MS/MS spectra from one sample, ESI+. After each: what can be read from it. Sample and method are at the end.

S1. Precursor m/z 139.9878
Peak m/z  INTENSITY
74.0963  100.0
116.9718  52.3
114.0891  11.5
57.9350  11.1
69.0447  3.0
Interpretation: Unknown. tR 14.1 min.

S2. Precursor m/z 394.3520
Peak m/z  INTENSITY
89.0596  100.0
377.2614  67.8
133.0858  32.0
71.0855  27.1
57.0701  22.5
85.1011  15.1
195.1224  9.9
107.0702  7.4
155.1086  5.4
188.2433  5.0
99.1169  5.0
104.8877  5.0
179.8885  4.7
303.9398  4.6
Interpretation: Ion C21H48NO5+, likely [M+NH4]+ of C21H44O5; structure open. tR 14.2 min.
Ranked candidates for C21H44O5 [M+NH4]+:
- 0.48 2-[2-[2-(2-tridecoxyethoxy)ethoxy]ethoxy]ethanol, CCCCCCCCCCCCCOCCOCCOCCOCCO
- 0.52 none of these
Fragment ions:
- m/z 195.1224 C8H19O5+
- m/z 107.0702 C4H11O3+
- m/z 99.1169 C7H15+
- m/z 85.1011 C6H13+
- m/z 71.0855 C5H11+
- m/z 57.0701 C4H9+

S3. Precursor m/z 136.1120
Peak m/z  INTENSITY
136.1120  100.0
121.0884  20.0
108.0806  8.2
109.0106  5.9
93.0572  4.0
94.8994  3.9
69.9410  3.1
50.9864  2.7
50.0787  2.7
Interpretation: Composition C9H14N+; not identified further. tR 14.4 min.
Fragment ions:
- m/z 136.1120 C9H14N+ (precursor)
- m/z 121.0884 C8H11N+•
- m/z 108.0806 C7H10N+ (loss of C2H4)
- m/z 93.0572 C6H7N+•

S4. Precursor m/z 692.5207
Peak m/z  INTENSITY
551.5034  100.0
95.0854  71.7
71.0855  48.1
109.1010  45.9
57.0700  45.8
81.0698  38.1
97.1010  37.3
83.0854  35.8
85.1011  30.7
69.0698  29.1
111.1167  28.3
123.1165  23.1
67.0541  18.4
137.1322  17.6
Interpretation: Lipid: PE 32:0 (C37H74NO8P, [M+H]+). tR 14.6 min.
Fragment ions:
- m/z 551.5034 C35H67O4+
- m/z 137.1322 C10H17+
- m/z 123.1165 C9H15+
- m/z 111.1167 C8H15+
- m/z 109.1010 C8H13+
- m/z 97.1010 C7H13+
- m/z 95.0854 C7H11+
- m/z 85.1011 C6H13+
- m/z 83.0854 C6H11+
- m/z 81.0698 C6H9+
- m/z 71.0855 C5H11+
- m/z 69.0698 C5H9+
- m/z 67.0541 C5H7+
- m/z 57.0700 C4H9+

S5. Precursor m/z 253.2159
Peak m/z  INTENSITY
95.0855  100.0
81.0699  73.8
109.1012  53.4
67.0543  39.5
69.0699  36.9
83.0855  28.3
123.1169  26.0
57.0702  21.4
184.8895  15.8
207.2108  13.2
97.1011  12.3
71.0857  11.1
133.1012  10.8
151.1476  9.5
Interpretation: Composition C16H29O2+; not identified further. tR 14.6 min.
Fragment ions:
- m/z 207.2108 C15H27+ (loss of CH2O2)
- m/z 151.1476 C11H19+
- m/z 133.1012 C10H13+
- m/z 123.1169 C9H15+
- m/z 109.1012 C8H13+
- m/z 97.1011 C7H13+
- m/z 95.0855 C7H11+
- m/z 83.0855 C6H11+
- m/z 81.0699 C6H9+
- m/z 71.0857 C5H11+
- m/z 69.0699 C5H9+
- m/z 67.0543 C5H7+
- m/z 57.0702 C4H9+

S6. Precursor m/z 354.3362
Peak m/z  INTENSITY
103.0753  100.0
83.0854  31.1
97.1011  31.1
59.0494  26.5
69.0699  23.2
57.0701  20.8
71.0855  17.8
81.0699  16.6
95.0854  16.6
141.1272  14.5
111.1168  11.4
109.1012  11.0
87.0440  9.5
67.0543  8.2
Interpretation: Composition C22H44NO2+; not identified further. tR 14.6 min.
Fragment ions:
- m/z 141.1272 C9H17O+
- m/z 111.1168 C8H15+
- m/z 109.1012 C8H13+
- m/z 103.0753 C5H11O2+
- m/z 97.1011 C7H13+
- m/z 95.0854 C7H11+
- m/z 87.0440 C4H7O2+
- m/z 83.0854 C6H11+
- m/z 81.0699 C6H9+
- m/z 71.0855 C5H11+
- m/z 69.0699 C5H9+
- m/z 67.0543 C5H7+
- m/z 59.0494 C3H7O+
- m/z 57.0701 C4H9+

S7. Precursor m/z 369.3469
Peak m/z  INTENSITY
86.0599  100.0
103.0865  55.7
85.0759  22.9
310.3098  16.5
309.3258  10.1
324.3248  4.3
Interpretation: Ion C22H45N2O2+, likely [M+H]+ of C22H44N2O2; structure open. tR 14.7 min.
Ranked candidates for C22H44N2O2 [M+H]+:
- 0.17 CCCCCCCCCCCCCCCCCC(=O)NCCNC(C)=O (in silico)
- 0.83 none of these
Fragment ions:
- m/z 324.3248 C21H42NO+ (loss of CH3NO)
- m/z 310.3098 C20H40NO+ (loss of C2H5NO)
- m/z 309.3258 C20H41N2+ (loss of C2H4O2)
- m/z 103.0865 C4H11N2O+
- m/z 86.0599 C4H8NO+
- m/z 85.0759 C4H9N2+

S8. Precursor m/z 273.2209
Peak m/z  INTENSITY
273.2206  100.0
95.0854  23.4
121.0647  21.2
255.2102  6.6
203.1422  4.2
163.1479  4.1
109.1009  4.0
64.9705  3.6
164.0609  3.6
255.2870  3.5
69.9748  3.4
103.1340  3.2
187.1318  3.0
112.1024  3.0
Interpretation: Composition C19H29O+; not identified further. tR 14.8 min.
Fragment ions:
- m/z 273.2206 C19H29O+ (precursor)
- m/z 255.2102 C19H27+ (loss of H2O)
- m/z 203.1422 C14H19O+ (loss of C5H10)
- m/z 163.1479 C12H19+
- m/z 121.0647 C8H9O+
- m/z 109.1009 C8H13+
- m/z 95.0854 C7H11+

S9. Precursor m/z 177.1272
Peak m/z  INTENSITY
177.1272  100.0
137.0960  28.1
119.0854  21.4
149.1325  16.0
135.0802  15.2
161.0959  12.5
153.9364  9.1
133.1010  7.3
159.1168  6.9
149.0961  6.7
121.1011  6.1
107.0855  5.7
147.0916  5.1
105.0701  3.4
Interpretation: Composition C12H17O+; not identified further. tR 14.8 min.
Fragment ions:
- m/z 177.1272 C12H17O+ (precursor)
- m/z 161.0959 C11H13O+ (loss of CH4)
- m/z 159.1168 C12H15+ (loss of H2O)
- m/z 149.1325 C11H17+ (loss of CO)
- m/z 149.0961 C10H13O+ (loss of C2H4)
- m/z 137.0960 C9H13O+ (loss of C3H4)
- m/z 135.0802 C9H11O+ (loss of C3H6)
- m/z 133.1010 C10H13+ (loss of C2H4O)
- m/z 121.1011 C9H13+ (loss of C3H4O)
- m/z 119.0854 C9H11+ (loss of C3H6O)
- m/z 107.0855 C8H11+ (loss of C4H6O)
- m/z 105.0701 C8H9+ (loss of C4H8O)

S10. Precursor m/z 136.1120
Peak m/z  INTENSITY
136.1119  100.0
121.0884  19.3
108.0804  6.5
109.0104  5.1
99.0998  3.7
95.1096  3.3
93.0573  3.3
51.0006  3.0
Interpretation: Composition C9H14N+; not identified further. tR 14.9 min.
Fragment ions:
- m/z 136.1119 C9H14N+ (precursor)
- m/z 121.0884 C8H11N+•
- m/z 108.0804 C7H10N+ (loss of C2H4)
- m/z 93.0573 C6H7N+•

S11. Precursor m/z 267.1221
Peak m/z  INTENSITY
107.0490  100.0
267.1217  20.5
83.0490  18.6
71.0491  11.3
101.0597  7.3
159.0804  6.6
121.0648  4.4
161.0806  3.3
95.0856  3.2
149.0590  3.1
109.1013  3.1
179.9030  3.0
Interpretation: Composition C14H19O5+; not identified further. tR 14.9 min.
Fragment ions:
- m/z 267.1217 C14H19O5+ (precursor)
- m/z 159.0804 C11H11O+
- m/z 121.0648 C8H9O+
- m/z 107.0490 C7H7O+
- m/z 101.0597 C5H9O2+
- m/z 83.0490 C5H7O+
- m/z 71.0491 C4H7O+

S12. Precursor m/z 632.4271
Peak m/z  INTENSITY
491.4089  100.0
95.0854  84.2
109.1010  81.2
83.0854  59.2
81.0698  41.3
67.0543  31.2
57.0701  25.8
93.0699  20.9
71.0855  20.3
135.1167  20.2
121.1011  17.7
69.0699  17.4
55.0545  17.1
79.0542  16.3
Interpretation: [M+H]+ of PE 28:2, C33H62NO8P (rule-based lipid annotation). tR 14.9 min.
Fragment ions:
- m/z 491.4089 C31H55O4+
- m/z 135.1167 C10H15+
- m/z 121.1011 C9H13+
- m/z 109.1010 C8H13+
- m/z 95.0854 C7H11+
- m/z 93.0699 C7H9+
- m/z 83.0854 C6H11+
- m/z 81.0698 C6H9+
- m/z 79.0542 C6H7+
- m/z 71.0855 C5H11+
- m/z 69.0699 C5H9+
- m/z 67.0543 C5H7+
- m/z 57.0701 C4H9+
- m/z 55.0545 C4H7+

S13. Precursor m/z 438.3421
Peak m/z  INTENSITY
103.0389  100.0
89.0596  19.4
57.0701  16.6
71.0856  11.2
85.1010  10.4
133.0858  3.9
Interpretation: Ion C22H48NO7+, likely [M+NH4]+ of C22H44O7; structure open. tR 14.9 min.
Ranked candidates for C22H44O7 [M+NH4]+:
- 0.30 3,6,9,12,15-Pentaoxaheptacosanoicacid, CCCCCCCCCCCCOCCOCCOCCOCCOCC(=O)O
- 0.04 CCCCCCCCCCCCOC(=O)COCCOCCOCCOCCO (in silico)
- 0.66 none of these
Fragment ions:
- m/z 103.0389 C4H7O3+
- m/z 89.0596 C4H9O2+
- m/z 85.1010 C6H13+
- m/z 71.0856 C5H11+
- m/z 57.0701 C4H9+

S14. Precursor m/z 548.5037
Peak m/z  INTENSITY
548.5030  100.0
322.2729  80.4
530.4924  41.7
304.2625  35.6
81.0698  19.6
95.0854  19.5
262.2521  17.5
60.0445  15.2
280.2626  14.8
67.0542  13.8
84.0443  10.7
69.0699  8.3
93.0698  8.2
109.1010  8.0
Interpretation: Tentative composition C35H66NO3+. tR 15.0 min.
Fragment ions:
- m/z 548.5030 C35H66NO3+ (precursor)
- m/z 530.4924 C35H64NO2+ (loss of H2O)
- m/z 322.2729 C20H36NO2+
- m/z 304.2625 C20H34NO+
- m/z 280.2626 C18H34NO+
- m/z 262.2521 C18H32N+
- m/z 109.1010 C8H13+
- m/z 95.0854 C7H11+
- m/z 93.0698 C7H9+
- m/z 84.0443 C4H6NO+
- m/z 81.0698 C6H9+
- m/z 69.0699 C5H9+
- m/z 67.0542 C5H7+
- m/z 60.0445 C2H6NO+

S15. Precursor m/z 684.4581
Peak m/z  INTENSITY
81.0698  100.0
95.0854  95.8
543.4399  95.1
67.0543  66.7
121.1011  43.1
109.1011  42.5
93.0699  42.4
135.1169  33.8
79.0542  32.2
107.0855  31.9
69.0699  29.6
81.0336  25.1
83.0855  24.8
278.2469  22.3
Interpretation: PE 32:4, C37H66NO8P, [M+H]+; phosphatidylethanolamine by its class-specific fragments. tR 15.1 min.
Fragment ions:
- m/z 543.4399 C35H59O4+
- m/z 278.2469 C18H32NO+
- m/z 135.1169 C10H15+
- m/z 121.1011 C9H13+
- m/z 109.1011 C8H13+
- m/z 107.0855 C8H11+
- m/z 95.0854 C7H11+
- m/z 93.0699 C7H9+
- m/z 83.0855 C6H11+
- m/z 81.0698 C6H9+
- m/z 81.0336 C5H5O+
- m/z 79.0542 C6H7+
- m/z 69.0699 C5H9+
- m/z 67.0543 C5H7+

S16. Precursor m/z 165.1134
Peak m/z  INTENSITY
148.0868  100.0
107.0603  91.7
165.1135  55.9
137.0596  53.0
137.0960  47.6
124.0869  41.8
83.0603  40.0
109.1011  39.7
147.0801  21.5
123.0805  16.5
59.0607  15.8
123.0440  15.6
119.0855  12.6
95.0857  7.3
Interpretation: Composition C8H13N4+; not identified further. tR 15.1 min.
Fragment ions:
- m/z 165.1135 C8H13N4+ (precursor)
- m/z 148.0868 C8H10N3+ (loss of NH3)
- m/z 124.0869 C6H10N3+ (loss of C2H3N)
- m/z 107.0603 C6H7N2+ (loss of C2H6N2)
- m/z 83.0603 C4H7N2+ (loss of C4H6N2)
- m/z 59.0607 C2H7N2+

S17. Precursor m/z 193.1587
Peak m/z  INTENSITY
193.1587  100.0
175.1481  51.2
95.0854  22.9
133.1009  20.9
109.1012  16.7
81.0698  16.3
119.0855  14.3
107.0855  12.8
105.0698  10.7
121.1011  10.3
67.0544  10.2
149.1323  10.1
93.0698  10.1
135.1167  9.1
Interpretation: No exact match. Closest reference: 12-Hydroxy lauric acid, O=C(O)CCCCCCCCCCCO ([M+H-2H2O]+ 181.1587), shifted by +12.0000 (+C). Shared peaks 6, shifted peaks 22. That gives C13H21O+. tR 15.2 min.
Fragment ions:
- m/z 193.1587 C13H21O+ (precursor)
- m/z 175.1481 C13H19+ (loss of H2O)
- m/z 149.1323 C11H17+ (loss of C2H4O)
- m/z 135.1167 C10H15+ (loss of C3H6O)
- m/z 133.1009 C10H13+ (loss of C3H8O)
- m/z 121.1011 C9H13+ (loss of C4H8O)
- m/z 119.0855 C9H11+ (loss of C4H10O)
- m/z 109.1012 C8H13+ (loss of C5H8O)
- m/z 107.0855 C8H11+ (loss of C5H10O)
- m/z 105.0698 C8H9+ (loss of C5H12O)
- m/z 95.0854 C7H11+ (loss of C6H10O)
- m/z 93.0698 C7H9+
- m/z 81.0698 C6H9+
- m/z 67.0544 C5H7+

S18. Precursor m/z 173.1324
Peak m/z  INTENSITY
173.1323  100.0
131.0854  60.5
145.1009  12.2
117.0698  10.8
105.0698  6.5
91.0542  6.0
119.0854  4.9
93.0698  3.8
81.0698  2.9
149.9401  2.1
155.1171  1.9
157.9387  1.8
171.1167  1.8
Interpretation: Composition C13H17+; not identified further. tR 15.2 min.
Fragment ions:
- m/z 173.1323 C13H17+ (precursor)
- m/z 145.1009 C11H13+ (loss of C2H4)
- m/z 131.0854 C10H11+ (loss of C3H6)
- m/z 119.0854 C9H11+ (loss of C4H6)
- m/z 117.0698 C9H9+ (loss of C4H8)
- m/z 105.0698 C8H9+ (loss of C5H8)
- m/z 93.0698 C7H9+ (loss of C6H8)
- m/z 91.0542 C7H7+ (loss of C6H10)
- m/z 81.0698 C6H9+ (loss of C7H8)

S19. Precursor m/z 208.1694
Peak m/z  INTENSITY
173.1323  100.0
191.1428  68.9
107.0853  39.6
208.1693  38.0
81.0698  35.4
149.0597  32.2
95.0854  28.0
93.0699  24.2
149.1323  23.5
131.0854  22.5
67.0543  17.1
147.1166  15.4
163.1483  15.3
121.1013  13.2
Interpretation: Composition C13H22NO+; not identified further. tR 15.2 min.
Fragment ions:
- m/z 208.1693 C13H22NO+ (precursor)
- m/z 191.1428 C13H19O+ (loss of NH3)
- m/z 173.1323 C13H17+ (loss of H2O + NH3)
- m/z 163.1483 C12H19+ (loss of CH3NO)
- m/z 149.1323 C11H17+ (loss of C2H5NO)
- m/z 147.1166 C11H15+ (loss of C2H7NO)
- m/z 131.0854 C10H11+ (loss of C3H11NO)
- m/z 121.1013 C9H13+ (loss of C4H9NO)
- m/z 107.0853 C8H11+
- m/z 95.0854 C7H11+
- m/z 93.0699 C7H9+
- m/z 81.0698 C6H9+
- m/z 67.0543 C5H7+

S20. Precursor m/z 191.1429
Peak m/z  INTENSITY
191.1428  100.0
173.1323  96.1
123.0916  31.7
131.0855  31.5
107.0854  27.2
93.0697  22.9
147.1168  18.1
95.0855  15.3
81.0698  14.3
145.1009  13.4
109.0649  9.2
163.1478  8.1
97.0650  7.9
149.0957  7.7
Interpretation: Composition C13H19O+; not identified further. Co-elutes with S19, which gives this ion as a fragment: possibly formed in the source. tR 15.3 min.
Fragment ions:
- m/z 191.1428 C13H19O+ (precursor)
- m/z 173.1323 C13H17+ (loss of H2O)
- m/z 163.1478 C12H19+ (loss of CO)
- m/z 149.0957 C10H13O+ (loss of C3H6)
- m/z 147.1168 C11H15+ (loss of C2H4O)
- m/z 145.1009 C11H13+ (loss of C2H6O)
- m/z 131.0855 C10H11+ (loss of C3H8O)
- m/z 109.0649 C7H9O+ (loss of C6H10)
- m/z 107.0854 C8H11+ (loss of C5H8O)
- m/z 97.0650 C6H9O+ (loss of C7H10)
- m/z 95.0855 C7H11+ (loss of C6H8O)
- m/z 93.0697 C7H9+ (loss of C6H10O)
- m/z 81.0698 C6H9+

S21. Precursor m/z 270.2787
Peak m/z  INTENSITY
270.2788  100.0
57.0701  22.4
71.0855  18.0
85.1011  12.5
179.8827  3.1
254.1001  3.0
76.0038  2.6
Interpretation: Composition C17H36NO+; not identified further. tR 15.4 min.
Fragment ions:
- m/z 270.2788 C17H36NO+ (precursor)
- m/z 85.1011 C6H13+
- m/z 71.0855 C5H11+
- m/z 57.0701 C4H9+

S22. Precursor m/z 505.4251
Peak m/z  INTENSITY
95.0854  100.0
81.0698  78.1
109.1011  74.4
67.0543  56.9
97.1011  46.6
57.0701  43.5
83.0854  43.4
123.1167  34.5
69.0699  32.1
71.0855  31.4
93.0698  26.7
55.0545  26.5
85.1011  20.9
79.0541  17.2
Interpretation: Composition C32H57O4+; not identified further. tR 15.4 min.
Fragment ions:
- m/z 123.1167 C9H15+
- m/z 109.1011 C8H13+
- m/z 97.1011 C7H13+
- m/z 95.0854 C7H11+
- m/z 93.0698 C7H9+
- m/z 85.1011 C6H13+
- m/z 83.0854 C6H11+
- m/z 81.0698 C6H9+
- m/z 79.0541 C6H7+
- m/z 71.0855 C5H11+
- m/z 69.0699 C5H9+
- m/z 67.0543 C5H7+
- m/z 57.0701 C4H9+
- m/z 55.0545 C4H7+

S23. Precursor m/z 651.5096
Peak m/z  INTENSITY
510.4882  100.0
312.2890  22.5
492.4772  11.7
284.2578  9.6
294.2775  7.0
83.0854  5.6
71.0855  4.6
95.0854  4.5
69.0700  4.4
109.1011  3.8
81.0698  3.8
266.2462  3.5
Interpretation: Ion C34H72N2O7P+, likely [M+H]+ of C34H71N2O7P; structure open. tR 15.4 min.
Fragment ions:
- m/z 510.4882 C32H64NO3+
- m/z 492.4772 C32H62NO2+
- m/z 312.2890 C19H38NO2+
- m/z 284.2578 C17H34NO2+
- m/z 95.0854 C7H11+
- m/z 83.0854 C6H11+
- m/z 71.0855 C5H11+
- m/z 69.0700 C5H9+

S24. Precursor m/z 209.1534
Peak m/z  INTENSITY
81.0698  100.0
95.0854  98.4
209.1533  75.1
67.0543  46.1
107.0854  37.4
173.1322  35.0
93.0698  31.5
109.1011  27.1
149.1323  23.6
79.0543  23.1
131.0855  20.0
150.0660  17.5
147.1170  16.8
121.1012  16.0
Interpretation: Composition C13H21O2+; not identified further. tR 15.4 min.
Fragment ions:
- m/z 209.1533 C13H21O2+ (precursor)
- m/z 173.1322 C13H17+ (loss of 2 H2O)
- m/z 149.1323 C11H17+ (loss of C2H4O2)
- m/z 147.1170 C11H15+ (loss of C2H6O2)
- m/z 131.0855 C10H11+ (loss of C3H10O2)
- m/z 121.1012 C9H13+ (loss of C4H8O2)
- m/z 109.1011 C8H13+
- m/z 107.0854 C8H11+
- m/z 95.0854 C7H11+
- m/z 93.0698 C7H9+
- m/z 81.0698 C6H9+
- m/z 79.0543 C6H7+
- m/z 67.0543 C5H7+

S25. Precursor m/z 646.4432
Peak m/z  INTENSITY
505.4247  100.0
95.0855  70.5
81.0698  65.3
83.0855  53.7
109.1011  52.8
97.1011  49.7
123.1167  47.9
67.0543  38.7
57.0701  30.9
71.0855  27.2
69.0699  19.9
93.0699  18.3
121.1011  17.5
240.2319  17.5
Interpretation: phosphatidylethanolamine; PE 29:2; C34H64NO8P; [M+H]+. tR 15.5 min.
Fragment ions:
- m/z 505.4247 C32H57O4+
- m/z 240.2319 C15H30NO+
- m/z 123.1167 C9H15+
- m/z 121.1011 C9H13+
- m/z 109.1011 C8H13+
- m/z 97.1011 C7H13+
- m/z 95.0855 C7H11+
- m/z 93.0699 C7H9+
- m/z 83.0855 C6H11+
- m/z 81.0698 C6H9+
- m/z 71.0855 C5H11+
- m/z 69.0699 C5H9+
- m/z 67.0543 C5H7+
- m/z 57.0701 C4H9+

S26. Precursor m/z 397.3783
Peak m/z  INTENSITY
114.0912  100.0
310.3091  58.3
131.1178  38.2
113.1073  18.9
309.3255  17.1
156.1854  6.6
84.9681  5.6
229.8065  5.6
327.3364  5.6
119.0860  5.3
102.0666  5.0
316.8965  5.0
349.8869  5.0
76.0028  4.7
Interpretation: Ion C24H49N2O2+, likely [M+H]+ of C24H48N2O2; structure open. Class: Fatty Acyls. tR 15.6 min.
Fragment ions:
- m/z 327.3364 C20H43N2O+ (loss of C4H6O)
- m/z 310.3091 C20H40NO+ (loss of C4H9NO)
- m/z 309.3255 C20H41N2+ (loss of C4H8O2)
- m/z 131.1178 C6H15N2O+
- m/z 119.0860 C9H11+
- m/z 114.0912 C6H12NO+
- m/z 113.1073 C6H13N2+

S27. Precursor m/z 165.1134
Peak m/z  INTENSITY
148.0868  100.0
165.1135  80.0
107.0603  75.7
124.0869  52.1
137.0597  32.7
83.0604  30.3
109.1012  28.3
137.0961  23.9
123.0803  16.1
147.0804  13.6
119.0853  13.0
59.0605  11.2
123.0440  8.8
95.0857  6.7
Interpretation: Composition C8H13N4+; not identified further. tR 15.7 min.
Fragment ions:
- m/z 165.1135 C8H13N4+ (precursor)
- m/z 148.0868 C8H10N3+ (loss of NH3)
- m/z 124.0869 C6H10N3+ (loss of C2H3N)
- m/z 107.0603 C6H7N2+ (loss of C2H6N2)
- m/z 83.0604 C4H7N2+ (loss of C4H6N2)
- m/z 59.0605 C2H7N2+

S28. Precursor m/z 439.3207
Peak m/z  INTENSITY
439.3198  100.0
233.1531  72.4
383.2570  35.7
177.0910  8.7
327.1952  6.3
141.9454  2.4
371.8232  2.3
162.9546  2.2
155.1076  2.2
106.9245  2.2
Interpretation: Ion C29H43O3+, likely [M+H]+ of C29H42O3; structure open. tR 15.7 min.
Ranked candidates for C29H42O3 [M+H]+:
- 0.30 bis(3,5-ditert-butyl-4-hydroxyphenyl)methanone, CC(C)(C)c1cc(C(=O)c2cc(C(C)(C)C)c(O)c(C(C)(C)C)c2)cc(C(C)(C)C)c1O
- 0.22 (2,4-ditert-butylphenyl) 3,5-ditert-butyl-4-hydroxybenzoate, CC(C)(C)c1ccc(OC(=O)c2cc(C(C)(C)C)c(O)c(C(C)(C)C)c2)c(C(C)(C)C)c1
- 0.07 bis(2,6-ditert-butyl-4-hydroxyphenyl)methanone, CC(C)(C)c1cc(O)cc(C(C)(C)C)c1C(=O)c1c(C(C)(C)C)cc(O)cc1C(C)(C)C
- 0.04 bis(2,5-ditert-butyl-4-hydroxyphenyl)methanone, CC(C)(C)c1cc(C(=O)c2cc(C(C)(C)C)c(O)cc2C(C)(C)C)c(C(C)(C)C)cc1O
- 0.04 bis(2,3-ditert-butyl-4-hydroxyphenyl)methanone, CC(C)(C)c1c(O)ccc(C(=O)c2ccc(O)c(C(C)(C)C)c2C(C)(C)C)c1C(C)(C)C
- 0.33 none of these
Fragment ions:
- m/z 439.3198 C29H43O3+ (precursor)
- m/z 383.2570 C25H35O3+ (loss of C4H8)
- m/z 327.1952 C21H27O3+
- m/z 233.1531 C15H21O2+
- m/z 177.0910 C11H13O2+

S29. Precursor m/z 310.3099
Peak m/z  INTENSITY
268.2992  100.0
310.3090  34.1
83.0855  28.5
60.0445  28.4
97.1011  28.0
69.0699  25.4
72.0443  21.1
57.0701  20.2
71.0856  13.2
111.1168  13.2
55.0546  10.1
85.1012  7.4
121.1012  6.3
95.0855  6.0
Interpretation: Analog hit: N-(10-hydroxy-10-methylundecyl)acetamide | CC(=O)NCCCCCCCCCC(C)(C)O | [M+H-H2O]+ | delta +84.0939 | +C6H12. 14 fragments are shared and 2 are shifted. That gives C20H40NO+. The link is tentative. tR 15.8 min.
Fragment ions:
- m/z 310.3090 C20H40NO+ (precursor)
- m/z 268.2992 C18H38N+ (loss of C2H2O)
- m/z 111.1168 C8H15+
- m/z 97.1011 C7H13+
- m/z 85.1012 C6H13+
- m/z 83.0855 C6H11+
- m/z 72.0443 C3H6NO+
- m/z 71.0856 C5H11+
- m/z 69.0699 C5H9+
- m/z 60.0445 C2H6NO+
- m/z 57.0701 C4H9+
- m/z 55.0546 C4H7+

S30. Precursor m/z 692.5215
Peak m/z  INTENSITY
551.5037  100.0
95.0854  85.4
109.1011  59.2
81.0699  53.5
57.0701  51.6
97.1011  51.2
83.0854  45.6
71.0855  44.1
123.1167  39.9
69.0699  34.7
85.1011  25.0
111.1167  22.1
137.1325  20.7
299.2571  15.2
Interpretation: PE 32:0, C37H74NO8P, [M+H]+; phosphatidylethanolamine by its class-specific fragments. Sum composition; the individual chains are not resolved. tR 15.8 min.
Fragment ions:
- m/z 551.5037 C35H67O4+
- m/z 299.2571 C18H35O3+
- m/z 137.1325 C10H17+
- m/z 123.1167 C9H15+
- m/z 111.1167 C8H15+
- m/z 109.1011 C8H13+
- m/z 97.1011 C7H13+
- m/z 95.0854 C7H11+
- m/z 85.1011 C6H13+
- m/z 83.0854 C6H11+
- m/z 81.0699 C6H9+
- m/z 71.0855 C5H11+
- m/z 69.0699 C5H9+
- m/z 57.0701 C4H9+

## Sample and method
Species: Bacteroides thetaiotaomicron
Genotype: wild type
Treatment: alkyne palmitic acid
Method: positive mode, data-dependent MS2
Strain: VPI-5482
Dataset: Labeled B. thetaiotaomicron sphingolipids and host systems
Accession: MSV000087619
